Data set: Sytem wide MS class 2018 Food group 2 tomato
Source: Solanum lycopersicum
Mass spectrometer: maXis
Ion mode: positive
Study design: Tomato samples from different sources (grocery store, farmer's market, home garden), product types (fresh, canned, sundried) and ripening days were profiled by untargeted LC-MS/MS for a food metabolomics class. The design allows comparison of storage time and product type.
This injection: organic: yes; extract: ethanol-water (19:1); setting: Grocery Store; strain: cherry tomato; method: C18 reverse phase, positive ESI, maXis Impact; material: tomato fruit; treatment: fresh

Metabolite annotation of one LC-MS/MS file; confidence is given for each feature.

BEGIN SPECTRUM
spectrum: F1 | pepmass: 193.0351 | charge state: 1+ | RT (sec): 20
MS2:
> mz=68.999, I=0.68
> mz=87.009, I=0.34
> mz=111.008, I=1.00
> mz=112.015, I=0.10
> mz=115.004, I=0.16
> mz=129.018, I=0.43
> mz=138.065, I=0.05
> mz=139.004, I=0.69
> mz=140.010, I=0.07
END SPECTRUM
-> [M+H]+ of Citric acid (C6H8O7); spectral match. O=C(O)CC(O)(CC(=O)O)C(=O)O. Compound class: Carboxylic acids and derivatives.
Peak assignments: 115.004 C4H3O4+ (C2H6O3 lost) | 111.008 C5H3O3+ (CH6O4 lost) | 87.009 C3H3O3+

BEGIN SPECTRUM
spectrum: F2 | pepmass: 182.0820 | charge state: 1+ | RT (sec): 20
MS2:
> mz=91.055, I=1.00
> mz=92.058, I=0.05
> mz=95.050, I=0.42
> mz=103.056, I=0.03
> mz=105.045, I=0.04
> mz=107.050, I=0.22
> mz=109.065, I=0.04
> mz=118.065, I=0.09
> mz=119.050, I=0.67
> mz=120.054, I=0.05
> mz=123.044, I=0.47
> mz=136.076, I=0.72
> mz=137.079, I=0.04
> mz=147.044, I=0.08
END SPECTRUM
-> Putatively Tyrosine (C9H11NO3, [M+H]+): OC(=O)C(N)Cc1ccc(O)cc1. Compound class: Carboxylic acids and derivatives.
Peak assignments: 147.044 C9H7O2+ (H2O + NH3 lost) | 136.076 C8H10NO+ tyrosine immonium | 123.044 C7H7O2+ (C2H5NO lost) | 119.050 C8H7O+ (CH5NO2 lost) | 118.065 C8H8N+ (CH2O2 + H2O lost) | 109.065 C7H9O+ (C2H3NO2 lost) | 107.050 C7H7O+ hydroxybenzyl | 95.050 C6H7O+ (C3H5NO2 lost) | 91.055 C7H7+ benzyl/tropylium

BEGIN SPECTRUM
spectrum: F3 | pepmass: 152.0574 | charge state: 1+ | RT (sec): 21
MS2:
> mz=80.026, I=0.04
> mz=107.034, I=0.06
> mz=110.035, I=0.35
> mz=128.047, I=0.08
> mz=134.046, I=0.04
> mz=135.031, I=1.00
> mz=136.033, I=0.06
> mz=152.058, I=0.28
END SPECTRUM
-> [M+H]+, C5H5N5O, Nc1nc(O)c2[nH]cnc2n1, guanine [level 2]. Class: Organoheterocyclic compounds > Imidazopyrimidines.
Peak assignments: 152.058 precursor | 135.031 C5H3N4O+ (NH3 lost) | 134.046 C5H4N5+ (H2O lost) | 110.035 C4H4N3O+ (CH2N2 lost)

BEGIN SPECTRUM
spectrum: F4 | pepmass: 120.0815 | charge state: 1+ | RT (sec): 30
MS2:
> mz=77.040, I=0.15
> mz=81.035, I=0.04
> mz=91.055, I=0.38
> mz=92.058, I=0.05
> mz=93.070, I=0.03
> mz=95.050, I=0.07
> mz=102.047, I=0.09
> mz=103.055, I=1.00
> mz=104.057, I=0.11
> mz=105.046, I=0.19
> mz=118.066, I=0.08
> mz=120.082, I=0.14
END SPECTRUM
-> The ion is C8H10N+. (p = 1.00).
Peak assignments: 120.082 precursor | 103.055 C8H7+ (NH3 lost) | 91.055 C7H7+ (CH3N lost) | 77.040 C6H5+ (C2H5N lost)

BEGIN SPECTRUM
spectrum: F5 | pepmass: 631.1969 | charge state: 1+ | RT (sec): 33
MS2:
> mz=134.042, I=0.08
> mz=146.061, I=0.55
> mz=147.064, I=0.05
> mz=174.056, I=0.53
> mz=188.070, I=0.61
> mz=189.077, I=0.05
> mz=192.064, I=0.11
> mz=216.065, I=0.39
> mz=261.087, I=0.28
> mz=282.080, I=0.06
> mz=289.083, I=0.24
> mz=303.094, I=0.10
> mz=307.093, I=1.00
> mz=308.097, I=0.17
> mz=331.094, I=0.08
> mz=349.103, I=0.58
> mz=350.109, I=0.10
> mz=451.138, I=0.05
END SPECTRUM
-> C26H35N2O16+; most likely C26H34N2O16 as [M+H]+. No structure assigned. (p = 0.98).
Candidates for C26H34N2O16 [M+H]+, with the chance of each: O=C(O)CC(NC(=O)CC1C(=O)N(C2OC(CO)C(OC3OC(CO)C(O)C(O)C3O)C(O)C2O)c2ccccc21)C(=O)O: 0.10 | O=C(O)CC(NC(=O)Cc1cn(C2OC(CO)C(O)C(O)C2OC2OC(CO)C(O)C(O)C2O)c2cccc(O)c12)C(=O)O (in silico): 0.03 | not listed: 0.87
Peak assignments: 451.138 C20H23N2O10+ | 349.103 C16H17N2O7+ | 331.094 C16H15N2O6+ | 307.093 C14H15N2O6+ | 289.083 C14H13N2O5+ | 261.087 C13H13N2O4+ | 216.065 C9H12O6+• | 189.077 C8H13O5+ | 174.056 C10H8NO2+ | 146.061 C9H8NO+

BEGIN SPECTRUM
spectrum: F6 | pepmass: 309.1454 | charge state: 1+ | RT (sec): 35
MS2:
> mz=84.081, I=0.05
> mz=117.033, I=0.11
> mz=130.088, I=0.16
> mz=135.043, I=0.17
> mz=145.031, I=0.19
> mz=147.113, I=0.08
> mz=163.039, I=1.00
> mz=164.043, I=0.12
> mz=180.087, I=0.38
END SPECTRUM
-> [M+H]+ of C15H20N2O5. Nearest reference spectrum Caffeoyl lysine, NC(CCCCNC(=O)C=Cc1ccc(O)c(O)c1)C(=O)O; the fit is partial, so an isomer is as likely.
Peak assignments: 163.039 C9H7O3+ | 147.113 C6H15N2O2+ | 130.088 C6H12NO2+ | 117.033 C8H5O+ | 84.081 C5H10N+

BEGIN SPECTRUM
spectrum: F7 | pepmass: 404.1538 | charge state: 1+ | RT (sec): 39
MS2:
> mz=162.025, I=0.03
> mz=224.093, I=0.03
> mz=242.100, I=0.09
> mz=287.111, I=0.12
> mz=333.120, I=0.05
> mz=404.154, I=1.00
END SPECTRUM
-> C15H27NNaO10+; most likely C15H27NO10 as [M+Na]+. No structure assigned. (p = 0.93).
Candidates for C15H27NO10 [M+Na]+, with the chance of each: CC(C)(COC1OC(CO)C(O)C(O)C1O)C(O)C(=O)NCCC(=O)O: 0.19 | not listed: 0.81
Peak assignments: 404.154 precursor | 333.120 C14H21O9+ (CH6NNaO lost) | 287.111 C11H20NaO7+ | 242.100 C9H17NNaO5+

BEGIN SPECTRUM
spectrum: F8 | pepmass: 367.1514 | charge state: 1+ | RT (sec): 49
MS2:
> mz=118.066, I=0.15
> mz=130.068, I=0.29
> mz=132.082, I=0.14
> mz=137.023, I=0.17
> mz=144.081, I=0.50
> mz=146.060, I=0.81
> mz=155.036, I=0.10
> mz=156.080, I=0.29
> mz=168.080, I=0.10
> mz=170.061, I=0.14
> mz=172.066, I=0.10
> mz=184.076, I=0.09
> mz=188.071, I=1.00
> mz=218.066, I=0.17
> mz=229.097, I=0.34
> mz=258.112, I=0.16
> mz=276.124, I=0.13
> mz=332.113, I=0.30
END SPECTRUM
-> [M+H]+ of C17H22N2O7. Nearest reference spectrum 1-beta-D-Glucopyranosyl-L-tryptophan, NC(Cc1cn(C2OC(CO)C(O)C(O)C2O)c2ccccc12)C(=O)O; the fit is partial, so an isomer is as likely. Compound class: Nucleosides, nucleotides, and analogues > Nucleoside and nucleotide analogues.
Peak assignments: 332.113 C17H18NO6+ (H2O + NH3 lost) | 276.124 C15H18NO4+ (C2H5NO3 lost) | 258.112 C12H18O6+• | 229.097 C10H15NO5+• | 218.066 C8H12NO6+ | 188.071 C11H10NO2+ | 184.076 C12H10NO+ | 170.061 C11H8NO+ | 146.060 C9H8NO+ | 144.081 C10H10N+ | 132.082 C9H10N+ | 118.066 C8H8N+

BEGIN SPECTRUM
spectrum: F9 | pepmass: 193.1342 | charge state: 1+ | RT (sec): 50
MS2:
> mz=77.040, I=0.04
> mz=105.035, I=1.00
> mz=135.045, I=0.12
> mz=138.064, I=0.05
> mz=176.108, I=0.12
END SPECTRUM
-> C11H17N2O+; most likely C11H16N2O as [M+H]+. No structure assigned. Class: Benzene and substituted derivatives. (p = 0.96).
Candidates for C11H16N2O [M+H]+, with the chance of each: Aminobutyl benzamide, NCCCCNC(=O)c1ccccc1: 0.28 | not listed: 0.72
Peak assignments: 176.108 C11H14NO+ (NH3 lost) | 105.035 C7H5O+ (C4H12N2 lost) | 77.040 C6H5+

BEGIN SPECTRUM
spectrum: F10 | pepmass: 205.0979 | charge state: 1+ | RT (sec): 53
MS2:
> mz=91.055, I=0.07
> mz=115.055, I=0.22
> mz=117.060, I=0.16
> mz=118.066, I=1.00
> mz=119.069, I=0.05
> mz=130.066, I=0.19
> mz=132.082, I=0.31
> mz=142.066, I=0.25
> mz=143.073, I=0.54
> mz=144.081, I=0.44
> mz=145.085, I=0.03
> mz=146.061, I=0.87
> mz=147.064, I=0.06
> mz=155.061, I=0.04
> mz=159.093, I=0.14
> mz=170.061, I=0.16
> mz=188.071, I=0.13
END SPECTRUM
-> Tryptophan, C11H12N2O2, [M+H]+, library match (level 2). SMILES NC(Cc1c[nH]c2ccccc12)C(=O)O. Compound class: Organoheterocyclic compounds > Indoles and derivatives.
Peak assignments: 188.071 C11H10NO2+ (NH3 lost) | 170.061 C11H8NO+ (H2O + NH3 lost) | 159.093 C10H11N2+ tryptophan immonium | 146.061 C9H8NO+ (C2H5NO lost) | 144.081 C10H10N+ (CH3NO2 lost) | 143.073 C10H9N+• | 142.066 C10H8N+ (CH5NO2 lost) | 132.082 C9H10N+ (C2H3NO2 lost) | 130.066 C9H8N+ indolylmethyl (quinolinium) | 118.066 C8H8N+ (C3H5NO2 lost) | 115.055 C9H7+ (C2H6N2O2 lost) | 91.055 C7H7+

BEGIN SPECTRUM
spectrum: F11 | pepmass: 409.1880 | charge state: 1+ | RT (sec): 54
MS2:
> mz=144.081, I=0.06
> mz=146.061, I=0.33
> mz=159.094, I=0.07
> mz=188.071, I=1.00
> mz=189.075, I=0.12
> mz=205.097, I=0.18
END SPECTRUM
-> The ion is C22H25N4O4+. Class: Indoles and derivatives. (p = 0.99).
Candidates for C11H12N2O2 [2M+H]+, with the chance of each: Tryptophan, NC(Cc1c[nH]c2ccccc12)C(=O)O: 0.30 | not listed: 0.70
Peak assignments: 205.097 C11H13N2O2+ | 188.071 C11H10NO2+ | 146.061 C9H8NO+ | 144.081 C10H10N+

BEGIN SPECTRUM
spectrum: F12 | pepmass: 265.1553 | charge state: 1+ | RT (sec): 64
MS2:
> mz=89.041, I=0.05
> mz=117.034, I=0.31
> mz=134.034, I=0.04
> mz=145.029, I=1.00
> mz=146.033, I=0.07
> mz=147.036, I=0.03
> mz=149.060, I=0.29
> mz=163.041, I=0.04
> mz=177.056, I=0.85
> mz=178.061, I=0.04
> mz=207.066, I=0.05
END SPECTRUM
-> [M+H]+, C14H20N2O3, O=C(C=Cc1ccc(O)c(OC)c1)NCCCCN, Feruloylputrescine [level 2]. Class: Phenylpropanoids and polyketides / Cinnamic acids and derivatives.
Peak assignments: 177.056 C10H9O3+ feruloyl acylium | 163.041 C9H7O3+ caffeoyl acylium | 149.060 C9H9O2+ | 145.029 C9H5O2+ | 117.034 C8H5O+

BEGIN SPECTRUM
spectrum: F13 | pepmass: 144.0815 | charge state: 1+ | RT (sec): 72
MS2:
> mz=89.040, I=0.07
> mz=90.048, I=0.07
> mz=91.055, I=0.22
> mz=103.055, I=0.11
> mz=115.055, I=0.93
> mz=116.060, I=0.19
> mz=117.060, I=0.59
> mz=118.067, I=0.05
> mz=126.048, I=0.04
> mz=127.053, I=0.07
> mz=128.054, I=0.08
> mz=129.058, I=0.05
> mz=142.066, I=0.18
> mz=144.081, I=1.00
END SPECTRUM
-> The ion is C10H10N+. Class: Indoles and derivatives. (p = 1.00).
Peak assignments: 144.081 precursor | 115.055 C9H7+ (CH3N lost) | 103.055 C8H7+ (C2H3N lost) | 91.055 C7H7+ (C3H3N lost)

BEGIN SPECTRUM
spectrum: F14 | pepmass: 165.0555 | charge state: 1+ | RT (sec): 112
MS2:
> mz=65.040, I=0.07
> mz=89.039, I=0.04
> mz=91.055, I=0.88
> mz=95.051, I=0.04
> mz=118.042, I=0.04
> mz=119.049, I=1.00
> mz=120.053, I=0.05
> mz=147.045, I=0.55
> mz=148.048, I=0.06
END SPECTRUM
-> The ion is C9H9O3+. Class: Cinnamic acids and derivatives. (p = 1.00).
Peak assignments: 147.045 C9H7O2+ (H2O lost) | 119.049 C8H7O+ (CH2O2 lost) | 91.055 C7H7+ (C2H2O3 lost)

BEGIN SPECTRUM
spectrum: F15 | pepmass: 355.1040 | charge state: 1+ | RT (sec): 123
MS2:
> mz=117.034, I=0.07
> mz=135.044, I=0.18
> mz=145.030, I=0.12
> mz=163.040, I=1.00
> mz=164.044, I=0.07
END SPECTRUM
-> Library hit: Chlorogenic Acid; C16H18O9; [M+H]+; O=C(C=Cc1ccc(O)c(O)c1)OC1CC(O)(C(=O)O)CC(O)C1O. Could also be Cryptochlorogenic acid (O=C(C=Cc1ccc(O)c(O)c1)OC1C(O)CC(O)(C(=O)O)CC1O). Compound class: Organic oxygen compounds > Organooxygen compounds.
Peak assignments: 163.040 C9H7O3+ | 145.030 C9H5O2+ | 135.044 C8H7O2+ | 117.034 C8H5O+

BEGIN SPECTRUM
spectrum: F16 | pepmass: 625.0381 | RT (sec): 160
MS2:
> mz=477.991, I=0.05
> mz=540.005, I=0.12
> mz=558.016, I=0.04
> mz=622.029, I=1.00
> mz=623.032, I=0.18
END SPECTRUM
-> Not annotated.

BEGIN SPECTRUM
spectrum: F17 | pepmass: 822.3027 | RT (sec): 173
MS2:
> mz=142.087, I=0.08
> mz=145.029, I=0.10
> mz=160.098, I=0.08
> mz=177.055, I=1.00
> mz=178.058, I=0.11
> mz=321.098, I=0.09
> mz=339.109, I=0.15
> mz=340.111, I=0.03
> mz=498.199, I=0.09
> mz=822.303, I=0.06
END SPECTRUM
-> Not annotated.

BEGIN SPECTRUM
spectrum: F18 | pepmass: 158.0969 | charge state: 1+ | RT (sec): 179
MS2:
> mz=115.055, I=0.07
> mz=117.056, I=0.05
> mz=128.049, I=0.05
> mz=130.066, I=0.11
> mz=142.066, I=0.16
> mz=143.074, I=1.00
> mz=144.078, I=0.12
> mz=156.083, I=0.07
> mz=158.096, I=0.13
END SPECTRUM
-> The ion is C11H12N+. May be an in-source fragment. (p = 1.00).
Peak assignments: 158.096 precursor | 143.074 C10H9N+• | 142.066 C10H8N+ (CH4 lost) | 130.066 C9H8N+ (C2H4 lost) | 115.055 C9H7+ (C2H5N lost)

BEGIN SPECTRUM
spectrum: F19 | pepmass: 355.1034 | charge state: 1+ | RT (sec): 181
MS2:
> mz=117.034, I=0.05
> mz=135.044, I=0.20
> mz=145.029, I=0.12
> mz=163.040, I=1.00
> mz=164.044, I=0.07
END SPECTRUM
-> Chlorogenic Acid, C16H18O9, [M+H]+, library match (level 2). SMILES O=C(C=Cc1ccc(O)c(O)c1)OC1CC(O)(C(=O)O)CC(O)C1O Could also be Cryptochlorogenic acid (O=C(C=Cc1ccc(O)c(O)c1)OC1C(O)CC(O)(C(=O)O)CC1O). Class: Organooxygen compounds.
Peak assignments: 163.040 C9H7O3+ | 145.029 C9H5O2+ | 135.044 C8H7O2+ | 117.034 C8H5O+

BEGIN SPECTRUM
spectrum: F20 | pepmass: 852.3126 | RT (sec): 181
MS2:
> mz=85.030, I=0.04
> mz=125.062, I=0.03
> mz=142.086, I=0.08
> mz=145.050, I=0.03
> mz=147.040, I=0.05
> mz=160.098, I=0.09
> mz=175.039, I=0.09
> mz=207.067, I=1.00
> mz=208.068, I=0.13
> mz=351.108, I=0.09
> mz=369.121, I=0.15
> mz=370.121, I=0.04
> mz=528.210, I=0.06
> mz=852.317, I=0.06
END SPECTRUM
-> No annotation.

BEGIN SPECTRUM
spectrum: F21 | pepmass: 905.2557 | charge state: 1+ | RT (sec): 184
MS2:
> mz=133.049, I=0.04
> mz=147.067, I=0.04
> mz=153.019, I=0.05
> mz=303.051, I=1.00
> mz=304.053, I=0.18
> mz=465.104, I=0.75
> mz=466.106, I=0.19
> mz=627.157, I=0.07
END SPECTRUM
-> C38H49O25+; most likely C38H48O25 as [M+H]+. No structure assigned. Class: Flavonoids. (p = 0.96).
Peak assignments: 627.157 C27H31O17+ | 465.104 C21H21O12+ | 303.051 C15H11O7+ | 153.019 C7H5O4+ | 133.049 C5H9O4+

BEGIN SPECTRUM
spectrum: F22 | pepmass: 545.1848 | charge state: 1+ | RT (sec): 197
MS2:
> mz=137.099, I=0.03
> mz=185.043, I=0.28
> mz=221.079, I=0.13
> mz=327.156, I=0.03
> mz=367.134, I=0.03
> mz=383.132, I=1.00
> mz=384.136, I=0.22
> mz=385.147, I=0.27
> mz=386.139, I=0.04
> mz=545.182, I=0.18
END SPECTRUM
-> C22H34NaO14+; most likely C22H34O14 as [M+Na]+. No structure assigned. (p = 0.98).
Peak assignments: 545.182 precursor | 385.147 C16H26NaO9+ | 383.132 C16H24NaO9+ | 221.079 C10H14NaO4+ | 185.043 C6H10NaO5+

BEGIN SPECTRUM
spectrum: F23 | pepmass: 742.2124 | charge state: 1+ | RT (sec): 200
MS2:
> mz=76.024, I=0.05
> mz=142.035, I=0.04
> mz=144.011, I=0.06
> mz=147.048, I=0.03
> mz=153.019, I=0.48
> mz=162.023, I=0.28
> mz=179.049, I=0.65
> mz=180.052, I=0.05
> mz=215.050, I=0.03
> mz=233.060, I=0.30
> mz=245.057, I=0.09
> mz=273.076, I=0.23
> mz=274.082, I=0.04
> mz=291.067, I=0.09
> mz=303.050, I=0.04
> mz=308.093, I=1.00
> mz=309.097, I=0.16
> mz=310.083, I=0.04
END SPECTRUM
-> The ion is C31H40N3O16S+. Class: Carboxylic acids and derivatives. (p = 0.94).
Peak assignments: 245.057 C12H9N2O4+ | 179.049 C5H11N2O3S+ | 162.023 C5H8NO3S+ | 153.019 C7H5O4+ | 144.011 C5H6NO2S+

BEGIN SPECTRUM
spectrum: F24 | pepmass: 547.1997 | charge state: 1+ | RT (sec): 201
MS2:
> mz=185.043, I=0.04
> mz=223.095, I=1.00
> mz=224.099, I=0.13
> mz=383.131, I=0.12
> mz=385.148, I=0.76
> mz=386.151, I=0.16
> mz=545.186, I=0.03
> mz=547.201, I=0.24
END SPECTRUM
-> C22H36NaO14+; most likely C22H36O14 as [M+Na]+. No structure assigned. (p = 0.98).
Peak assignments: 547.201 precursor | 385.148 C16H26NaO9+ | 383.131 C16H24NaO9+ | 223.095 C10H16NaO4+

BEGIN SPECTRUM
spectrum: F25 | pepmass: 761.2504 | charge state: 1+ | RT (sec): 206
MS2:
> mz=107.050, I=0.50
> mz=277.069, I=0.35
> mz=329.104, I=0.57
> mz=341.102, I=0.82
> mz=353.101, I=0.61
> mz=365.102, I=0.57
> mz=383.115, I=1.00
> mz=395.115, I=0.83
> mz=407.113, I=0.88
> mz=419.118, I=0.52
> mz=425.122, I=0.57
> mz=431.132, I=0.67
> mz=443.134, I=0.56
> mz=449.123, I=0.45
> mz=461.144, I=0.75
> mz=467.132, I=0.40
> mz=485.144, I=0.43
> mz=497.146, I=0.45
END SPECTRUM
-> C33H45O20+; most likely C33H44O20 as [M+H]+. No structure assigned. (p = 0.93).
Peak assignments: 461.144 C23H25O10+ | 443.134 C23H23O9+ | 419.118 C17H23O12+ | 407.113 C23H19O7+ | 395.115 C22H19O7+ | 383.115 C21H19O7+ | 365.102 C21H17O6+ | 341.102 C19H17O6+ | 329.104 C18H17O6+ | 107.050 C7H7O+

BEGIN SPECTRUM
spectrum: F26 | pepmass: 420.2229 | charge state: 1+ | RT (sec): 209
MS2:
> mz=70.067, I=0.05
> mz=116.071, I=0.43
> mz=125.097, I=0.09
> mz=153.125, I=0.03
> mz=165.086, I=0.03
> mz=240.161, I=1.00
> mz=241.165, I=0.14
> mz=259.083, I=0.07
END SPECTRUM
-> C19H34NO9+; most likely C19H33NO9 as [M+H]+. No structure assigned. Class: Fatty Acyls. (p = 0.95).
Peak assignments: 259.083 C11H15O7+ | 240.161 C13H22NO3+ | 125.097 C8H13O+ | 116.071 C5H10NO2+

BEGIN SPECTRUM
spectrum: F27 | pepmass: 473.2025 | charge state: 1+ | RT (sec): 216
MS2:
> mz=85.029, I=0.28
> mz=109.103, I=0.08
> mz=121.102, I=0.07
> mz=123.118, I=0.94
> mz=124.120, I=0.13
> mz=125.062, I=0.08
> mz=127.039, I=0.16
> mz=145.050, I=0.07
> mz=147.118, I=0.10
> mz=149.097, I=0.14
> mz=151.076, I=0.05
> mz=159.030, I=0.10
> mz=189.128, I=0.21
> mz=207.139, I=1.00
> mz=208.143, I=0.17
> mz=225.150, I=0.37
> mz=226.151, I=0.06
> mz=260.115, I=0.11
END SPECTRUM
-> The ion is C22H33O11+. (p = 0.95).
Peak assignments: 225.150 C13H21O3+ | 207.139 C13H19O2+ | 189.128 C13H17O+ | 159.030 C6H7O5+ | 151.076 C9H11O2+ | 149.097 C10H13O+ | 147.118 C11H15+ | 145.050 C6H9O4+ | 127.039 C6H7O3+ | 123.118 C9H15+ | 121.102 C9H13+ | 85.029 C4H5O2+

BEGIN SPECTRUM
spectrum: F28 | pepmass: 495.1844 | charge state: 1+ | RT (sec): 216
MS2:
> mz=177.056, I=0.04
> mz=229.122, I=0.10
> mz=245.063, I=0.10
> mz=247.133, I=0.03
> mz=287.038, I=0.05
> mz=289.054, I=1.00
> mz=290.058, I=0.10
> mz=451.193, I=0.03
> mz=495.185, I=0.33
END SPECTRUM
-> C22H32NaO11+; most likely C22H32O11 as [M+Na]+. No structure assigned. Class: Prenol lipids. (p = 0.99).
Peak assignments: 495.185 precursor | 289.054 C9H14NaO9+ | 287.038 C9H12NaO9+ | 245.063 C8H14NaO7+

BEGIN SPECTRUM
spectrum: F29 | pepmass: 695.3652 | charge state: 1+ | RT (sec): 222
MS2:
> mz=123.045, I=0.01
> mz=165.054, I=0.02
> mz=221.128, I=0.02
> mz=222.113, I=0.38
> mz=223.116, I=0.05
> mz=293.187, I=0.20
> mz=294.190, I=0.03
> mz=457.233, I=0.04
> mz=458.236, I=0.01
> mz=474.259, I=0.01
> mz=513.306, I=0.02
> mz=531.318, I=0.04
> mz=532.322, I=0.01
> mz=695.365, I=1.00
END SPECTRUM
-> C37H51N4O9+; most likely C37H50N4O9 as [M+H]+. No structure assigned. Class: Phenols. (p = 0.99).
Candidates for C37H50N4O9 [M+H]+, with the chance of each: NCCCN(CCCCN(CCCNC(=O)CCc1ccc(O)c(O)c1)C(=O)CCc1ccc(O)c(O)c1)C(=O)CCc1ccc(O)c(O)c1: 0.19 | O=C(CCc1ccc(O)c(O)c1)NCCCNCCCCN(CCCNC(=O)CCc1ccc(O)c(O)c1)C(=O)CCc1ccc(O)c(O)c1 (in silico): 0.19 | not listed: 0.62
Peak assignments: 695.365 precursor | 457.233 C20H33N4O8+ | 293.187 C16H25N2O3+ | 222.113 C12H16NO3+ | 221.128 C12H17N2O2+
